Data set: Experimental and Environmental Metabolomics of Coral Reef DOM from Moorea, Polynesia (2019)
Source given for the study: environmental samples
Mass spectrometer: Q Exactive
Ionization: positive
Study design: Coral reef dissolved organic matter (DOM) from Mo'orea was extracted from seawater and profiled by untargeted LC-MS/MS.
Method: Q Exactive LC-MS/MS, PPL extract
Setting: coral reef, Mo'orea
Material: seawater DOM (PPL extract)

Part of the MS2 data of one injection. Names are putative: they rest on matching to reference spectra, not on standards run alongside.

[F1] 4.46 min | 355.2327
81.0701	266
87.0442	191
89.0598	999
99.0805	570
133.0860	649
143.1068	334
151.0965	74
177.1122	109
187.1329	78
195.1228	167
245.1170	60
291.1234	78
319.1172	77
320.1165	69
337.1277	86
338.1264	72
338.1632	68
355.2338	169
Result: Likely formula C16H34O8 ([M+H]+, ion C16H35O8+).
Peak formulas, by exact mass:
  355.2338: precursor
  195.1228: C8H19O5+
  187.1329: C10H19O3+
  177.1122: C8H17O4+
  151.0965: C6H15O4+
  143.1068: C8H15O2+
  133.0860: C6H13O3+
  99.0805: C6H11O+
  89.0598: C4H9O2+
  87.0442: C4H7O2+
  81.0701: C6H9+

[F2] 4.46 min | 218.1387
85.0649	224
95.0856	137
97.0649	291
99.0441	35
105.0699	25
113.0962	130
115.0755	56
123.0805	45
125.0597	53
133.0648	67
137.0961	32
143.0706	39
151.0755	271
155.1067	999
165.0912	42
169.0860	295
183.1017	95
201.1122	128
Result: Ion formula C10H20NO4+; adduct and structure open.
Peak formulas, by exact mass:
  201.1122: C10H17O4+ loss of NH3
  183.1017: C10H15O3+ loss of H2O + NH3
  169.0860: C9H13O3+ loss of CH7NO
  165.0912: C10H13O2+ loss of 2 H2O + NH3
  155.1067: C9H15O2+ loss of CH5NO2
  151.0755: C9H11O2+ loss of CH9NO2
  133.0648: C9H9O+ loss of CH11NO3
  125.0597: C7H9O2+ loss of C3H11NO2
  123.0805: C8H11O+ loss of C2H9NO3
  115.0755: C6H11O2+
  113.0962: C7H13O+
  97.0649: C6H9O+
  95.0856: C7H11+
  85.0649: C5H9O+

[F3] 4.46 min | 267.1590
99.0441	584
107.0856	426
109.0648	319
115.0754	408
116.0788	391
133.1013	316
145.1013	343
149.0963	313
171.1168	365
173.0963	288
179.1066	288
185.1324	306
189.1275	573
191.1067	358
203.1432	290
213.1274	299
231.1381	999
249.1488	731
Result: Ion formula C15H23O4+; adduct and structure open.
Peak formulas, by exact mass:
  249.1488: C15H21O3+ loss of H2O
  231.1381: C15H19O2+ loss of 2 H2O
  213.1274: C15H17O+ loss of 3 H2O
  203.1432: C14H19O+ loss of CH2O2 + H2O
  191.1067: C12H15O2+ loss of C3H8O2
  189.1275: C13H17O+ loss of C2H6O3
  185.1324: C14H17+ loss of CH6O4
  179.1066: C11H15O2+ loss of C4H8O2
  173.0963: C12H13O+ loss of C3H10O3
  171.1168: C13H15+ loss of C2H8O4
  149.0963: C10H13O+
  145.1013: C11H13+
  133.1013: C10H13+
  115.0754: C6H11O2+
  109.0648: C7H9O+
  107.0856: C8H11+
  99.0441: C5H7O2+

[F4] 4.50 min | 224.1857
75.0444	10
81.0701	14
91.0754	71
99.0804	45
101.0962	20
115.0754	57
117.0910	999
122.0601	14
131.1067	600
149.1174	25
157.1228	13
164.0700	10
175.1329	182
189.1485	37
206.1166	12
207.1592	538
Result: Likely formula C10H22O4 ([M+NH4]+, ion C10H26NO4+).
Chance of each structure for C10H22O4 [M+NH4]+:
  COCC(C)OCC(C)OCC(C)O 8%
  3-[3-(3-methoxypropoxy)propoxy]propan-1-ol, COCCCOCCCOCCCO 7%
  1-[1-(2-methoxypropoxy)propan-2-yloxy]propan-2-ol, COC(C)COCC(C)OCC(C)O 7%
  1-[2-(2-methoxypropoxy)propoxy]propan-2-ol, COC(C)COC(C)COCC(C)O 3%
  none of these 75%
Peak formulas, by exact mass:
  207.1592: C10H23O4+ loss of NH3
  175.1329: C9H19O3+ loss of CH7NO
  131.1067: C7H15O2+ loss of C3H11NO2
  117.0910: C6H13O2+
  115.0754: C6H11O2+
  99.0804: C6H11O+
  91.0754: C4H11O2+

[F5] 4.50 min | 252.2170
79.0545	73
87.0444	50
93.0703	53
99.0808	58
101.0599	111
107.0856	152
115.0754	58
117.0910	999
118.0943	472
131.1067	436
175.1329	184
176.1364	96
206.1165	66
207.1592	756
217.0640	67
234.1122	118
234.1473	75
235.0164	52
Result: Likely formula C12H26O4 ([M+NH4]+, ion C12H30NO4+). Class: Organooxygen compounds.
Peak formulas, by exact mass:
  207.1592: C10H23O4+ loss of C2H7N
  175.1329: C9H19O3+ loss of C3H11NO
  131.1067: C7H15O2+
  117.0910: C6H13O2+
  115.0754: C6H11O2+
  107.0856: C8H11+
  101.0599: C5H9O2+
  99.0808: C6H11O+
  93.0703: C7H9+
  87.0444: C4H7O2+
  79.0545: C6H7+

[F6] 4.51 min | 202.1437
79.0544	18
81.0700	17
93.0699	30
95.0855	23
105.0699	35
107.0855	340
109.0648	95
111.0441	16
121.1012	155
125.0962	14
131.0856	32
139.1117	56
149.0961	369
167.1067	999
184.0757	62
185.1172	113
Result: Likely formula C10H16O3 ([M+NH4]+, ion C10H20NO3+). Class: Lactones.
Chance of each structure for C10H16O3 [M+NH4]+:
  CC(=O)CCCCC1CCC(=O)O1 (in silico) 17%
  CC(=O)CCC1CC(=O)OC1(C)C 3%
  6,6-dimethyl-5-(2-oxopropyl)oxan-2-one, CC(=O)CC1CCC(=O)OC1(C)C 3%
  none of these 77%
Peak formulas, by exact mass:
  185.1172: C10H17O3+ loss of NH3
  167.1067: C10H15O2+ loss of H2O + NH3
  149.0961: C10H13O+ loss of 2 H2O + NH3
  139.1117: C9H15O+ loss of CH5NO2
  121.1012: C9H13+ loss of CH7NO3
  109.0648: C7H9O+ loss of C3H11NO2
  107.0855: C8H11+ loss of C2H9NO3

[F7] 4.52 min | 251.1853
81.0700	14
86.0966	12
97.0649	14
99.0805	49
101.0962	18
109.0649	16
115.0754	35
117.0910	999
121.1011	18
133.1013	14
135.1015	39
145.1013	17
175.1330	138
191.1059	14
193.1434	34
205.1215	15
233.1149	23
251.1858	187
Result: Likely formula C12H26O5 ([M+H]+, ion C12H27O5+). Class: Organooxygen compounds.
Chance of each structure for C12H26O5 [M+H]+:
  CC(O)COCC(C)OC(C)COCC(C)O 29%
  Tetrapropylene glycol, CC(O)COC(C)COC(C)COC(C)CO 18%
  CC(O)COC(C)COCC(C)OCC(C)O 17%
  1-[2-[2-(2-hydroxypropoxy)propoxy]propoxy]propan-2-ol, CC(O)COCC(C)OCC(C)OCC(C)O 9%
  3-[3-[3-(3-hydroxypropoxy)propoxy]propoxy]propan-1-ol, OCCCOCCCOCCCOCCCO 9%
  none of these 18%
Peak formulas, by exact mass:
  251.1858: precursor
  175.1330: C9H19O3+ loss of C3H8O2
  117.0910: C6H13O2+
  99.0805: C6H11O+

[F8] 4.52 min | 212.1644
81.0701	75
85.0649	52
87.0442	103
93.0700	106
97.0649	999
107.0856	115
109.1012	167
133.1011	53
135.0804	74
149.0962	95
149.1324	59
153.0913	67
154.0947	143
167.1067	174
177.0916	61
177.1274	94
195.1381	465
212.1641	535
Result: Ion formula C12H22NO2+; adduct and structure open.
Peak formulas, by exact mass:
  212.1641: precursor
  195.1381: C12H19O2+ loss of NH3
  177.1274: C12H17O+ loss of H2O + NH3
  167.1067: C10H15O2+ loss of C2H7N
  153.0913: C9H13O2+ loss of C3H9N
  149.1324: C11H17+ loss of CH5NO2
  149.0962: C10H13O+ loss of C2H9NO
  135.0804: C9H11O+ loss of C3H11NO
  133.1011: C10H13+ loss of C2H9NO2
  109.1012: C8H13+
  107.0856: C8H11+
  97.0649: C6H9O+
  93.0700: C7H9+
  87.0442: C4H7O2+
  85.0649: C5H9O+
  81.0701: C6H9+

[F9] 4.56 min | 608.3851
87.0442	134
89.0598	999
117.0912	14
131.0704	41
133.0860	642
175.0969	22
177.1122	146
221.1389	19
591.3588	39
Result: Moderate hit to HO-PEG13-OH, OCCOCCOCCOCCOCCOCCOCCOCCOCCOCCOCCOCCOCCO; C26H54O14 as [M+NH4]+. The formula is firmer than the structure.
Peak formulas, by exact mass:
  221.1389: C10H21O5+
  177.1122: C8H17O4+
  133.0860: C6H13O3+
  117.0912: C6H13O2+
  89.0598: C4H9O2+
  87.0442: C4H7O2+

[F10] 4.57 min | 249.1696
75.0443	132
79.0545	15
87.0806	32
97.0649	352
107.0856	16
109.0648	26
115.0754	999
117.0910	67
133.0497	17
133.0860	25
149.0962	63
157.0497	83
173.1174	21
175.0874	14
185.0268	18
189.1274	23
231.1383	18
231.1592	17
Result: Likely formula C12H24O5 ([M+H]+, ion C12H25O5+).
Peak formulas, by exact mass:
  149.0962: C10H13O+
  117.0910: C6H13O2+
  115.0754: C6H11O2+
  97.0649: C6H9O+
  75.0443: C3H7O2+

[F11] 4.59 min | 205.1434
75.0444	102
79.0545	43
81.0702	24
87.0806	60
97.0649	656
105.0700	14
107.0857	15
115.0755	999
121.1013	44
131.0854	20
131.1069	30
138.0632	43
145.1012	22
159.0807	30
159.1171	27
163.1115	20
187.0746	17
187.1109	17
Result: Likely formula C10H20O4 ([M+H]+, ion C10H21O4+).
Peak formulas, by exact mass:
  121.1013: C9H13+ loss of CH8O4
  115.0755: C6H11O2+ loss of C4H10O2
  97.0649: C6H9O+
  87.0806: C5H11O+
  79.0545: C6H7+
  75.0444: C3H7O2+

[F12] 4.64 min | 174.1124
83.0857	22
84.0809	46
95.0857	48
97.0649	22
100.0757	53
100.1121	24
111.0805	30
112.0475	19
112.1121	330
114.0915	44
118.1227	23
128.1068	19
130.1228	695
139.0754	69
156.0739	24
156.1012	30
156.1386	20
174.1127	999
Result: Ion formula C8H16NO3+; adduct and structure open. May be an in-source fragment.
Peak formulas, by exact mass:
  174.1127: precursor
  156.1012: C8H14NO2+ loss of H2O
  139.0754: C8H11O2+ loss of H2O + NH3
  130.1228: C7H16NO+ loss of CO2
  114.0915: C6H12NO+ loss of C2H4O2
  112.1121: C7H14N+ loss of CH2O3
  111.0805: C7H11O+ loss of CH5NO2
  100.0757: C5H10NO+ loss of C3H6O2
  95.0857: C7H11+ loss of CH5NO3
  84.0809: C5H10N+ loss of C3H6O3
